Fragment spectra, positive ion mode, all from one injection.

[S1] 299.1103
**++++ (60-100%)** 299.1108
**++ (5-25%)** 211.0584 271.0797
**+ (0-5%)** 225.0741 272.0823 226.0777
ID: Triethyl citrate, CCOC(=O)CC(O)(CC(=O)OCC)C(=O)OCC; C12H20O7, [M+Na]+. No standard was run. Likely class: Carboxylic acids and derivatives. RT 0.0 min.
Structure candidates for C12H20O7 [M+Na]+, most likely first: Triethyl citrate, CCOC(=O)CC(O)(CC(=O)OCC)C(=O)OCC: 0.93; not listed: 0.07
Fragment ions: 211.0584 C8H12NaO5+ loss of C4H8O2; 225.0741 C9H14NaO5+ loss of C3H6O2; 271.0797 C10H16NaO7+ loss of C2H4; 299.1108 C12H20NaO7+ precursor

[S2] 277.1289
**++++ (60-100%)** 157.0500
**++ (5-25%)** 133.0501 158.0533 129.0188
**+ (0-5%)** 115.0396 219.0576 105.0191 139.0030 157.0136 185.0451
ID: [M+H]+, C12H20O7, O(CC)C(=O)C(O)(CC(=O)OCC)CC(=O)OCC, Triethyl citrate [level 2]. Compound class: Carboxylic acids and derivatives. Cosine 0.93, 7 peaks. RT 0.4 min.
Fragment ions: 105.0191 C3H5O4+ loss of C9H16O3; 115.0396 C5H7O3+ loss of C7H14O4; 129.0188 C5H5O4+ loss of C7H16O3

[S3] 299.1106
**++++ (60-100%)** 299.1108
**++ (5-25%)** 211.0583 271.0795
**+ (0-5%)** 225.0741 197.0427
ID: Triethyl citrate, CCOC(=O)CC(O)(CC(=O)OCC)C(=O)OCC; C12H20O7, [M+Na]+. No standard was run. Likely class: Carboxylic acids and derivatives. RT 0.6 min.
Structure candidates for C12H20O7 [M+Na]+, most likely first: Triethyl citrate, CCOC(=O)CC(O)(CC(=O)OCC)C(=O)OCC: 0.93; not listed: 0.07
Fragment ions: 197.0427 C7H10NaO5+ loss of C5H10O2; 211.0583 C8H12NaO5+ loss of C4H8O2; 225.0741 C9H14NaO5+ loss of C3H6O2; 271.0795 C10H16NaO7+ loss of C2H4; 299.1108 C12H20NaO7+ precursor

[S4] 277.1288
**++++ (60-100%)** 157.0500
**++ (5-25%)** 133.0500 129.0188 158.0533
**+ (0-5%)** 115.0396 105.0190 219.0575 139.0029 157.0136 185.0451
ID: C12H20O7, seen as [M+H]+. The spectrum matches Triethyl citrate, CCOC(=O)CC(O)(CC(=O)OCC)C(=O)OCC (MSI level 2). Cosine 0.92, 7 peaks. RT 0.7 min.
Fragment ions: 105.0190 C3H5O4+ loss of C9H16O3; 115.0396 C5H7O3+ loss of C7H14O4; 129.0188 C5H5O4+ loss of C7H16O3

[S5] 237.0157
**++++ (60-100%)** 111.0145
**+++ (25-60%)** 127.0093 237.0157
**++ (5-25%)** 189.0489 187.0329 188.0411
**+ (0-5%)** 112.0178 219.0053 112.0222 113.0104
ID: Ion C10H9N2OS2+, likely [M+H]+ of C10H8N2OS2; structure open. RT 1.5 min.
Structure candidates for C10H8N2OS2 [M+H]+, most likely first: 2-pyridin-2-ylsulfinylsulfanylpyridine, [O-][S+](Sc1ccccn1)c1ccccn1: 0.43; 1-oxido-2-(pyridin-2-yldisulfanyl)pyridin-1-ium, [O-][n+]1ccccc1SSc1ccccn1: 0.07; 4-pyridin-4-ylsulfinylsulfanylpyridine, O=S(Sc1ccncc1)c1ccncc1: 0.04; not listed: 0.46
Fragment ions: 111.0145 C5H5NS+•; 127.0093 C5H5NOS+•; 187.0329 C10H7N2S+ loss of H2OS; 189.0489 C10H9N2S+ loss of OS; 219.0053 C10H7N2S2+ loss of H2O; 237.0157 C10H9N2OS2+ precursor

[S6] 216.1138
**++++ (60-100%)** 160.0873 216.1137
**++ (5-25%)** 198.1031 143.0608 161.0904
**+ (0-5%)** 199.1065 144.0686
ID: Ion C12H14N3O+, likely [M+H]+ of C12H13N3O; structure open. Likely class: Quinolines and derivatives. RT 7.1 min.
Structure candidates for C12H13N3O [M+H]+, most likely first: CCC(=O)NNc1ccc2ccccc2n1 (in silico): 0.19; not listed: 0.81
Fragment ions: 143.0608 C9H7N2+ loss of C3H7NO; 160.0873 C9H10N3+ loss of C3H4O; 198.1031 C12H12N3+ loss of H2O; 216.1137 C12H14N3O+ precursor

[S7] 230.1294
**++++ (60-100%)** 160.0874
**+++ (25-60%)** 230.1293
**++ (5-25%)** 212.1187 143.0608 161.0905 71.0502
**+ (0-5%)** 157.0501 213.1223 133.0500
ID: Ion C13H16N3O+, likely [M+H]+ of C13H15N3O; structure open. RT 7.6 min.
Structure candidates for C13H15N3O [M+H]+, most likely first: CCCC(=O)NNc1ccc2ccccc2n1 (in silico): 0.09; CC(C)C(=O)NNc1ccc2ccccc2n1 (in silico): 0.04; not listed: 0.87
Fragment ions: 71.0502 C4H7O+ loss of C9H9N3; 143.0608 C9H7N2+ loss of C4H9NO; 160.0874 C9H10N3+ loss of C4H6O; 212.1187 C13H14N3+ loss of H2O; 230.1293 C13H16N3O+ precursor

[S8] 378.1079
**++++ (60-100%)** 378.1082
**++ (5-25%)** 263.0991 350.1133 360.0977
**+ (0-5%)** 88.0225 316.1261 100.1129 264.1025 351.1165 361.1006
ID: Tentative composition C21H17FN3OS+. RT 7.8 min.
Fragment ions: 88.0225 C3H6NS+; 263.0991 C17H12FN2+ loss of C4H5NOS; 316.1261 C20H15FN3+ loss of CH2OS; 350.1133 C20H17FN3S+ loss of CO; 360.0977 C21H15FN3S+ loss of H2O; 378.1082 C21H17FN3OS+ precursor

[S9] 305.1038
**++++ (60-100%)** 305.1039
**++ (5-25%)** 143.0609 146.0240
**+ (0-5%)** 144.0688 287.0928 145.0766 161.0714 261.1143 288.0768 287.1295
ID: Ion C17H13N4O2+, likely [M+H]+ of C17H12N4O2; structure open. Likely class: Diazanaphthalenes. RT 8.2 min.
Structure candidates for C17H12N4O2 [M+H]+, most likely first: O=c1[nH]c2ccccc2c(=O)n1N=Cc1c[nH]c2ccccc12: 0.21; O=c1[nH]c2ccccc2c(=O)n1Nc1ccc2ccccc2n1 (in silico): 0.13; not listed: 0.66
Fragment ions: 143.0609 C9H7N2+ loss of C8H6N2O2; 144.0688 C9H8N2+•; 145.0766 C9H9N2+ loss of C8H4N2O2; 161.0714 C9H9N2O+ loss of C8H4N2O; 261.1143 C16H13N4+ loss of CO2; 305.1039 C17H13N4O2+ precursor

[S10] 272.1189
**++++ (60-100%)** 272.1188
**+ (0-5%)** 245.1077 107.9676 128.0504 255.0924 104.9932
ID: Ion formula C18H14N3+; adduct and structure open. RT 9.3 min.
Fragment ions: 128.0504 C9H6N+ loss of C9H8N2; 245.1077 C17H13N2+ loss of HCN; 255.0924 C18H11N2+ loss of NH3; 272.1188 C18H14N3+ precursor

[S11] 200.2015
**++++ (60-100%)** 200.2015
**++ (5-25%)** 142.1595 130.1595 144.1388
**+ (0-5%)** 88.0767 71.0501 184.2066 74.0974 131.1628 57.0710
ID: Ion C12H26NO+, likely [M+H]+ of C12H25NO; structure open. RT 10.3 min.
Structure candidates for C12H25NO [M+H]+, most likely first: N,N-dibutylbutanamide, CCCCN(CCCC)C(=O)CCC: 0.17; 4-(dibutylamino)butanal, CCCCN(CCCC)CCCC=O: 0.07; not listed: 0.76
Fragment ions: 57.0710 C4H9+ loss of C8H17NO; 71.0501 C4H7O+ loss of C8H19N; 74.0974 C4H12N+ loss of C8H14O; 88.0767 C4H10NO+ loss of C8H16; 130.1595 C8H20N+ loss of C4H6O; 142.1595 C9H20N+ loss of C3H6O; 144.1388 C8H18NO+ loss of C4H8; 200.2015 C12H26NO+ precursor

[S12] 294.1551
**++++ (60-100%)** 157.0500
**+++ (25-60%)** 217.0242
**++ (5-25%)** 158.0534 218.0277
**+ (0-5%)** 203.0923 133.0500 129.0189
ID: Triethyl citrate, CCOC(=O)CC(O)(CC(=O)OCC)C(=O)OCC; C12H20O7, [M+NH4]+. No standard was run. RT 10.7 min.
Structure candidates for C12H20O7 [M+NH4]+, most likely first: Triethyl citrate, CCOC(=O)CC(O)(CC(=O)OCC)C(=O)OCC: 0.96; not listed: 0.04
Fragment ions: 203.0923 C9H15O5+ loss of C3H9NO2

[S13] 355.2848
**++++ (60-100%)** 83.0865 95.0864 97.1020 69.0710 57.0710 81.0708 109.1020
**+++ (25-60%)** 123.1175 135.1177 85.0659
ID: Ion formula C21H39O4+; adduct and structure open. RT 11.1 min.
Fragment ions: 57.0710 C4H9+; 69.0710 C5H9+; 81.0708 C6H9+; 83.0865 C6H11+; 85.0659 C5H9O+; 95.0864 C7H11+; 97.1020 C7H13+; 109.1020 C8H13+; 123.1175 C9H15+; 135.1177 C10H15+

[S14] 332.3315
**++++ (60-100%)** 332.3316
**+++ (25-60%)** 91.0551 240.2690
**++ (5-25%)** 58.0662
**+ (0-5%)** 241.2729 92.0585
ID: Benzyl-dimethyl-tetradecylammonium, CCCCCCCCCCCCCC[N+](C)(C)Cc1ccccc1 or a close isomer (C23H42N, [M]+). Likely class: Benzene and substituted derivatives. RT 11.7 min.
Structure candidates for C23H42N [M]+, most likely first: Benzyl-dimethyl-tetradecylammonium, CCCCCCCCCCCCCC[N+](C)(C)Cc1ccccc1: 0.97; not listed: 0.03
Fragment ions: 58.0662 C3H8N+; 91.0551 C7H7+; 240.2690 C16H34N+ loss of C7H8; 332.3316 C23H42N+ precursor

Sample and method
Source: Homo sapiens
Instrument: Q Exactive
Material: cultured cells
Project: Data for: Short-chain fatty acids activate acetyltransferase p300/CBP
